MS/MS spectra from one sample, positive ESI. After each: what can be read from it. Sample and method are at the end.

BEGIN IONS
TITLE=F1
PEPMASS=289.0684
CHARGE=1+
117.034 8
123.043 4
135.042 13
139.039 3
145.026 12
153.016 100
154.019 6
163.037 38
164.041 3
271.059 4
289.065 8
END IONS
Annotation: Peaks explained: 163.037 C9H7O3+, 153.016 C7H5O4+. C15H12O6, seen as [M+H]+. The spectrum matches Eriodictyol, O=C1CC(c2ccc(O)c(O)c2)Oc2cc(O)cc(O)c21 (MSI level 2). Ambiguous: O=C1c2cc(O)cc(O)c2OCC1c1ccc(O)c(O)c1 fits too. Belongs to Phenylpropanoids and polyketides > Flavonoids. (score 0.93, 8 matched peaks). RT 234 s.

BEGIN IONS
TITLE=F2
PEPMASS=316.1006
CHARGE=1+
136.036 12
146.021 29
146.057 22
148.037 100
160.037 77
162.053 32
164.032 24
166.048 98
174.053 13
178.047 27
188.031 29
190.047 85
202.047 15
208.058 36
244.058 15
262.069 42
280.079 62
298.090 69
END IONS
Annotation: Fragments: 190.047 C10H8NO3+, 166.048 C8H8NO3+, 148.037 C8H6NO2+. Likely formula C13H17NO8 ([M+H]+, ion C13H18NO8+). RT 20 s.
Possible structures for C13H17NO8 [M+H]+ (probability): 0.11 O=C(O)c1cccc(O)c1NCC(=O)C(O)C(O)C(O)CO (in silico); 0.04 O=C(O)c1cccc(O)c1NCC1(O)OC(CO)C(O)C1O (in silico); 0.85 something else

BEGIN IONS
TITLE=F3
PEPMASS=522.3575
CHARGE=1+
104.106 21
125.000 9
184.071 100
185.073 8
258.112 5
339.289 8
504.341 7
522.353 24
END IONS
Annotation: Main product ions: 184.071 C5H15NO4P+, 125.000 C2H6O4P+, 104.106 C5H14NO+. [M+H]+ of LPC 18:1, C26H52NO7P (rule-based lipid annotation). Double-bond position and branching are not determined. RT 398 s.

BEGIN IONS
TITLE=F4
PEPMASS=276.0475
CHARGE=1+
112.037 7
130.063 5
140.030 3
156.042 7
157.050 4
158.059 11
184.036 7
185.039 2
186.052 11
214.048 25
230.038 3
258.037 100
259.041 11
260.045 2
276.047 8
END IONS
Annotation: Peaks explained: 258.037 C13H8NO5+, 214.048 C12H8NO3+. Likely formula C13H9NO6 ([M+H]+, ion C13H10NO6+). RT 25 s.

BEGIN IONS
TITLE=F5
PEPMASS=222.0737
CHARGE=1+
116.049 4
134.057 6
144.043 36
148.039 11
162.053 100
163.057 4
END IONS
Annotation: Fragments: 162.053 C9H8NO2+, 148.039 C8H6NO2+, 144.043 C9H6NO+. Likely formula C11H11NO4 ([M+H]+, ion C11H12NO4+). Class: Indoles and derivatives. RT 97 s.
Possible structures for C11H11NO4 [M+H]+ (probability): 0.11 Methyl 5-hydroxyoxindole-3-acetate, COC(=O)CC1C(=O)Nc2ccc(O)cc21; 0.05 3,5-dihydroxy-3-(2-oxopropyl)-1H-indol-2-one, CC(=O)CC1(O)C(=O)Nc2ccc(O)cc21; 0.84 something else

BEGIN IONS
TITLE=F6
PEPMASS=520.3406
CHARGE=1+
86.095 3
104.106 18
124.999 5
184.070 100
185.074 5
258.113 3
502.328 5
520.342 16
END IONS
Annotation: Fragment formulas: 502.328 C26H49NO6P+, 184.070 C5H15NO4P+, 124.999 C2H6O4P+, 104.106 C5H14NO+. Fragments are those of a lysophosphatidylcholine. Mass fits LPC 18:2, C26H50NO7P, as [M+H]+. RT 376 s.

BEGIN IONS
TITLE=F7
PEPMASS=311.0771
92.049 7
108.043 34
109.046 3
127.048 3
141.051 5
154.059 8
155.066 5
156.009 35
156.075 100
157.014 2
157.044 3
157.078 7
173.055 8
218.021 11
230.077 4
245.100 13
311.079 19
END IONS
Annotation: No confident match or formula. RT 229 s.

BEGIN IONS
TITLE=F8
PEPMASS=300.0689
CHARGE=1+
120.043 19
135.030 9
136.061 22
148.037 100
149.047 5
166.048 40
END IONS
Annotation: Likely formula C12H13NO8 ([M+H]+, ion C12H14NO8+). RT 63 s.

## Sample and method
Organism or sample type: Homo sapiens
Acquired on: impact
Study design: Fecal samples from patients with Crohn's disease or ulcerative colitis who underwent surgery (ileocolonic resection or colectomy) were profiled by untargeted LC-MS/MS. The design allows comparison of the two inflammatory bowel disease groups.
Material: feces
Treatment: surgery (ileocolonic resection or colectomy)
Clinical group: ulcerative colitis
Project: SEED Grants - IBD Fecal
Tags: GNPS, IBD, Fecal, Metabolomics
